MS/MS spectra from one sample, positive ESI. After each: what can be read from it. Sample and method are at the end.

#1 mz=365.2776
365.2777=100 [precursor]
307.2714=57 [C17H36N2NaO+ loss of C2H2O2]
126.0526=49 [C4H9NNaO2+]
262.2140=44 [C15H29NNaO+]
240.2322=30 [C15H30NO+]
308.2746=13
263.2173=9
241.2357=6
127.0562=3
Lauramidopropyl betaine, CCCCCCCCCCCC(=O)NCCC[N+](C)(C)CC(=O)[O-] or a close isomer (C19H38N2O3, [M+Na]+). Likely class: Carboxylic acids and derivatives. Retention 4.7 min.
Chance of each structure for C19H38N2O3 [M+Na]+: 0.93 Lauramidopropyl betaine, CCCCCCCCCCCC(=O)NCCC[N+](C)(C)CC(=O)[O-]; 0.07 not listed

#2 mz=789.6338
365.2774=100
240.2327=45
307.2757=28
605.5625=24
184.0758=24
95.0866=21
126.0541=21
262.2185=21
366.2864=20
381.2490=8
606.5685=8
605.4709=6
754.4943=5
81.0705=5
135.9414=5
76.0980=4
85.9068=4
Not annotated. Retention 4.7 min.

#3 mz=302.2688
266.2476=100 [C17H32NO+ loss of 2 H2O]
267.2512=24
236.2373=22 [C16H30N+ loss of CH6O3]
264.2319=15
95.0856=12 [C7H11+]
81.0700=9 [C6H9+]
248.2373=8 [C17H30N+ loss of 3 H2O]
284.2583=8 [C17H34NO2+ loss of H2O]
109.1013=8 [C8H13+]
246.2215=8
113.0597=7 [C6H9O2+]
83.0857=6 [C6H11+]
237.2410=5
121.1013=5
82.0652=4 [C5H8N+]
265.2359=4
85.1012=4 [C6H13+]
Likely formula C17H35NO3 ([M+H]+, ion C17H36NO3+). Retention 4.7 min.

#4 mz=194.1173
194.1175=100 [precursor]
135.0440=48 [C8H7O2+ loss of C3H9N]
135.1168=15
89.0597=14
113.9637=12
131.9742=9
93.0699=8 [C7H9+]
138.0662=7
107.0855=5 [C8H11+ loss of C3H5NO2]
81.0701=5 [C6H9+]
136.0475=5
95.0856=5 [C7H11+ loss of C4H5NO2]
121.1011=4
133.0857=4
107.0492=3 [C7H7O+ loss of C4H9NO]
149.1324=3
79.0544=3 [C6H7+]
133.1027=3
Composition C11H16NO2+; not identified further. Retention 4.8 min.

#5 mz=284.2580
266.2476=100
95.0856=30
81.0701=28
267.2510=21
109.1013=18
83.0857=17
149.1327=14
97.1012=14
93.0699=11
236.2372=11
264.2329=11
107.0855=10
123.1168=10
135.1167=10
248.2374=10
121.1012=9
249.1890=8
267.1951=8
Unassigned. Retention 4.8 min.

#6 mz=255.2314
95.0856=100 [C7H11+]
81.0700=98 [C6H9+]
83.0857=94 [C6H11+]
109.1012=77 [C8H13+]
97.1012=72 [C7H13+]
135.1168=69
121.1011=69
219.2112=63 [C16H27+ loss of 2 H2O]
105.0700=58 [C8H9+]
195.1380=58
149.1326=56
107.0856=53 [C8H11+]
93.0699=47 [C7H9+]
123.1168=43
97.0648=40 [C6H9O+]
111.0803=32 [C7H11O+]
85.1012=30 [C6H13+]
163.1482=30
Composition C16H31O2+; not identified further. Retention 4.8 min.

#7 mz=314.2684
278.2475=100 [C18H32NO+ loss of 2 H2O]
314.2683=37 [precursor]
95.0856=29 [C7H11+]
279.2527=26
81.0701=23 [C6H9+]
212.2011=21 [C13H26NO+]
296.2581=20 [C18H34NO2+ loss of H2O]
248.2372=20 [C17H30N+ loss of CH6O3]
110.0602=20 [C6H8NO+]
109.1012=15 [C8H13+]
121.1011=15
83.0857=12 [C6H11+]
276.2314=12
93.0700=11 [C7H9+]
123.1170=11
282.2421=10 [C17H32NO2+ loss of CH4O]
79.0545=9 [C6H7+]
97.1013=9 [C7H13+]
Composition C18H36NO3+; not identified further. Retention 4.8 min.

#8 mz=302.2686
266.2476=100 [C17H32NO+ loss of 2 H2O]
267.2510=24
236.2373=21 [C16H30N+ loss of CH6O3]
285.1875=14
264.2319=13
95.0855=13 [C7H11+]
81.0701=10 [C6H9+]
121.1012=9
109.1012=8 [C8H13+]
248.2374=7 [C17H30N+ loss of 3 H2O]
246.2217=7
284.2580=6 [C17H34NO2+ loss of H2O]
83.0856=6 [C6H11+]
93.0699=5 [C7H9+]
91.0552=5 [C7H7+]
82.0653=4 [C5H8N+]
237.2413=4
Likely formula C17H35NO3 ([M+H]+, ion C17H36NO3+). Retention 4.8 min.

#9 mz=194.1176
194.1175=100 [precursor]
135.0440=49 [C8H7O2+ loss of C3H9N]
135.1168=30
113.9637=16
89.0598=12
131.9741=8
107.0856=7 [C8H11+ loss of C3H5NO2]
175.1480=7
133.1010=7 [C10H13+ loss of CH3NO2]
93.0699=7 [C7H9+]
138.0661=6
136.0476=5
136.1201=5
95.0857=4 [C7H11+ loss of C4H5NO2]
119.0854=4 [C9H11+ loss of C2H5NO2]
81.0700=4 [C6H9+]
133.0863=3
107.0492=3 [C7H7O+ loss of C4H9NO]
Composition C11H16NO2+; not identified further. Retention 4.9 min.

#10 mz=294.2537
95.0604=100 [C5H7N2+]
294.2535=84 [precursor]
112.0869=76 [C5H10N3+]
81.0701=12 [C6H9+]
95.0854=10 [C7H11+]
277.2158=9
96.0637=6
123.1166=6
135.1168=5
276.2428=5 [C17H30N3+ loss of H2O]
149.0232=5
107.0856=5 [C8H11+]
109.1014=5 [C8H13+]
83.0856=5 [C6H11+]
93.0700=5 [C7H9+]
143.0950=4
119.0857=4 [C9H11+]
113.0901=4
Likely formula C17H31N3O ([M+H]+, ion C17H32N3O+). Likely class: Fatty Acyls. Retention 4.9 min.

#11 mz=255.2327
105.0699=100 [C8H9+]
135.1016=56
95.0856=35 [C7H11+]
81.0700=32 [C6H9+]
83.0857=31 [C6H11+]
97.1012=25 [C7H13+]
121.1011=22
109.1012=22 [C8H13+]
219.2110=19 [C16H27+ loss of 2 H2O]
135.1168=19
107.0855=18 [C8H11+]
149.1326=18
89.0598=15
93.0699=14 [C7H9+]
97.0649=13 [C6H9O+]
139.1117=12 [C9H15O+]
195.1378=12
163.1485=12
Composition C16H31O2+; not identified further. Likely class: Fatty Acyls. Retention 4.9 min.

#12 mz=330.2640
85.0285=100 [C4H5O2+]
330.2639=51 [precursor]
271.1901=11 [C15H27O4+ loss of C3H9N]
95.0855=10 [C7H11+]
314.2697=6
98.9842=6
81.0701=6 [C6H9+]
86.0319=6
109.1012=6 [C8H13+]
85.1013=5 [C6H13+]
83.0857=5 [C6H11+]
313.2730=5
Level 3: CAR 11:0 | C18H35NO4 | [M+H]+. Retention 4.9 min.

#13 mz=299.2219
95.0856=100 [C7H11+]
299.2206=95 [precursor]
109.1012=89 [C8H13+]
81.0701=67 [C6H9+]
123.1167=61
121.1011=59
83.0857=57 [C6H11+]
107.0855=51 [C8H11+]
189.1638=50 [C14H21+]
97.1012=48 [C7H13+]
134.0682=39
133.0648=35 [C9H9O+]
135.1169=35
93.0699=34 [C7H9+]
243.1955=34 [C14H27O3+ loss of C3H4O]
133.1012=34 [C10H13+]
135.0821=30
240.2318=27
Composition C17H31O4+; not identified further. Retention 4.9 min.

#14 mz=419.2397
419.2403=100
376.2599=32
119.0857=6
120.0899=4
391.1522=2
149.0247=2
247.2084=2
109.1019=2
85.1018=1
Unknown. Retention 4.9 min.

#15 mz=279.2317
135.0804=100 [C9H11O+]
107.0856=61 [C8H11+]
81.0701=51 [C6H9+]
95.0857=50 [C7H11+]
149.0236=44
109.1012=21 [C8H13+]
119.0859=19 [C9H11+]
279.2317=19 [precursor]
121.1011=18
123.1169=17
83.0494=17 [C5H7O+]
93.0701=16 [C7H9+]
111.0442=16 [C6H7O2+]
135.1183=15
83.0865=15 [C6H11+]
129.0562=14
79.0552=14 [C6H7+]
85.0293=13 [C4H5O2+]
Composition C18H31O2+; not identified further. Retention 5.0 min.

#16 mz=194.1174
194.1176=100 [precursor]
135.0441=46 [C8H7O2+ loss of C3H9N]
113.9637=14
135.1168=13
89.0598=10
131.9744=8
138.0679=5 [C8H10O2+•]
136.0474=5
175.1481=4
107.0856=4 [C8H11+ loss of C3H5NO2]
133.1028=4
107.0503=3
93.0700=3 [C7H9+]
95.0865=3 [C7H11+ loss of C4H5NO2]
133.0860=3
81.0701=3 [C6H9+]
119.0868=2
136.1220=2
Composition C11H16NO2+; not identified further. Retention 5.0 min.

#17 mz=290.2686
290.2686=100 [precursor]
254.2478=48 [C16H32NO+ loss of 2 H2O]
272.2582=46 [C16H34NO2+ loss of H2O]
255.2512=11
273.2615=10
242.2479=10 [C15H32NO+ loss of CH4O2]
95.0856=8 [C7H11+]
236.2373=8 [C16H30N+ loss of 3 H2O]
81.0701=7 [C6H9+]
224.2375=6 [C15H30N+ loss of CH6O3]
83.0857=5 [C6H11+]
97.1012=5 [C7H13+]
109.1013=4 [C8H13+]
90.0550=3 [C3H8NO2+]
93.0700=3 [C7H9+]
161.0601=3
226.2531=3 [C15H32N+ loss of CH2O2 + H2O]
237.2213=3 [C16H29O+ loss of 2 H2O + NH3]
Likely formula C16H35NO3 ([M+H]+, ion C16H36NO3+). Retention 5.0 min.

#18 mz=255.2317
95.0856=100 [C7H11+]
81.0701=77 [C6H9+]
83.0857=77 [C6H11+]
109.1012=69 [C8H13+]
97.1013=65 [C7H13+]
121.1012=64
107.0855=60 [C8H11+]
135.1169=57
219.2112=49 [C16H27+ loss of 2 H2O]
149.1326=49
133.0648=38
123.1169=37
93.0699=35 [C7H9+]
195.1381=32
97.0658=32 [C6H9O+]
85.1014=30 [C6H13+]
163.1483=25
111.0806=24 [C7H11O+]
Composition C16H31O2+; not identified further. Retention 5.0 min.

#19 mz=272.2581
272.2585=100 [precursor]
254.2478=65 [C16H32NO+ loss of H2O]
95.0856=40 [C7H11+]
81.0700=37 [C6H9+]
117.0547=24
121.1012=21
109.1012=19 [C8H13+]
83.0856=16 [C6H11+]
255.2517=15
104.0705=14 [C4H10NO2+]
107.0856=13 [C8H11+]
135.1186=12
123.1168=11
88.0758=11 [C4H10NO+]
97.1023=10
256.2632=10
106.0874=9
137.1342=8
Composition C16H34NO2+; not identified further. Retention 5.0 min.

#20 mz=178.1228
178.1227=100 [precursor]
119.0492=45 [C8H7O+ loss of C3H9N]
161.0598=34
91.0542=16 [C7H7+ loss of C4H9NO]
133.0649=8 [C9H9O+ loss of C2H7N]
116.0019=7
150.0557=5
97.9915=5
88.0217=4
95.0857=4 [C7H11+ loss of C4H5NO]
120.0540=4
81.0699=4 [C6H9+ loss of C5H7NO]
161.1346=3
105.0708=2 [C8H9+ loss of C3H7NO]
155.9766=2
121.1025=2
149.0252=2
150.0287=2
Composition C11H16NO+; not identified further. Retention 5.0 min.

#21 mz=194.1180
194.1176=100 [precursor]
135.0441=50 [C8H7O2+ loss of C3H9N]
89.0598=21
135.1168=20
113.9637=15
131.9742=12
138.0661=10
175.1483=7
93.0700=7 [C7H9+]
95.0866=6
133.1012=6 [C10H13+ loss of CH3NO2]
107.0857=6 [C8H11+ loss of C3H5NO2]
109.1013=6 [C8H13+ loss of C3H3NO2]
81.0701=6 [C6H9+]
133.0862=5
121.1010=4
136.0492=4
149.0618=4
Composition C11H16NO2+; not identified further. Retention 5.1 min.

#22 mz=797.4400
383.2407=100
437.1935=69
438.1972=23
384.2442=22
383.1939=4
No annotation. Retention 5.1 min.

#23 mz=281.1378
135.0804=100 [C9H11O+]
107.0855=50 [C8H11+]
136.0838=13
83.0493=11 [C5H7O+]
85.0285=11 [C4H5O2+]
111.0441=10 [C6H7O2+]
129.0546=9 [C6H9O3+]
119.0856=8 [C9H11+]
147.0652=7 [C6H11O4+]
91.0390=6 [C3H7O3+]
95.0855=5 [C7H11+]
81.0336=5 [C5H5O+]
108.0888=5
81.0701=4 [C6H9+]
Composition C15H21O5+; not identified further. Retention 5.1 min.
Chance of each structure for C15H22O6 [M+H-H2O]+: 0.09 Cc1ccc(C2OC(CO)C(O)C(C(O)CO)O2)cc1C; 0.05 Cc1ccc(C2OCC(O)C(C(O)C(O)CO)O2)c(C)c1; 0.86 not listed

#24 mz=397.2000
119.0856=100 [C9H11+]
120.0889=10
Composition C24H29O5+; not identified further. Retention 5.1 min.
Chance of each structure for C24H30O6 [M+H-H2O]+: 0.21 Dimethyldibenzylidene sorbitol, Cc1ccc(C2OC3COC(c4ccc(C)c(C)c4)OC3C(C(O)CO)O2)cc1C; 0.07 Cc1ccc(C)c(C2OC3COC(c4cc(C)ccc4C)OC3C(C(O)CO)O2)c1; 0.72 not listed

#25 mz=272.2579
254.2477=100 [C16H32NO+ loss of H2O]
255.2510=23
224.2373=15 [C15H30N+ loss of CH4O2]
236.2373=11 [C16H30N+ loss of 2 H2O]
95.0856=9 [C7H11+]
81.0700=8 [C6H9+]
83.0857=5 [C6H11+]
93.0699=5 [C7H9+]
121.1012=4
Level 3: related to SPB 18:1;O2, with -C2H4 (-28.0313 Da). Formula C16H33NO2, [M+H]+. The link is tentative. Retention 5.1 min.

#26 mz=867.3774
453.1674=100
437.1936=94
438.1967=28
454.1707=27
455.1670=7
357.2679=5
Unassigned. Retention 5.2 min.

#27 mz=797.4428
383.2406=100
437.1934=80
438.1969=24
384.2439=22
Unknown. Retention 5.2 min.

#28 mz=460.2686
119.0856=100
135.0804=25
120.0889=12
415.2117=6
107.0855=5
No confident match or formula. Retention 5.2 min.

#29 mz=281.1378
135.0804=100 [C9H11O+]
107.0856=52 [C8H11+]
136.0838=12
85.0285=11 [C4H5O2+]
83.0493=11 [C5H7O+]
111.0441=10 [C6H7O2+]
129.0546=9 [C6H9O3+]
147.0652=8 [C6H11O4+]
119.0856=8 [C9H11+]
91.0390=6 [C3H7O3+]
108.0888=5
81.0337=5 [C5H5O+]
Composition C15H21O5+; not identified further. Retention 5.2 min.
Chance of each structure for C15H22O6 [M+H-H2O]+: 0.09 Cc1ccc(C2OC(CO)C(O)C(C(O)CO)O2)cc1C; 0.05 Cc1ccc(C2OCC(O)C(C(O)C(O)CO)O2)c(C)c1; 0.86 not listed

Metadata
Listed for the study as a whole: Homo sapiens, Propionibacterium acnes
MS platform: Q Exactive
Preparation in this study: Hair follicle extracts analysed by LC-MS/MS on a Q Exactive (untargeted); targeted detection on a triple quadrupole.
Material: hair follicle extract
Dataset: hair follicles propimycin detection
Keywords: skin, hair follicles, antibiotics, propimycin, cyclic peptide
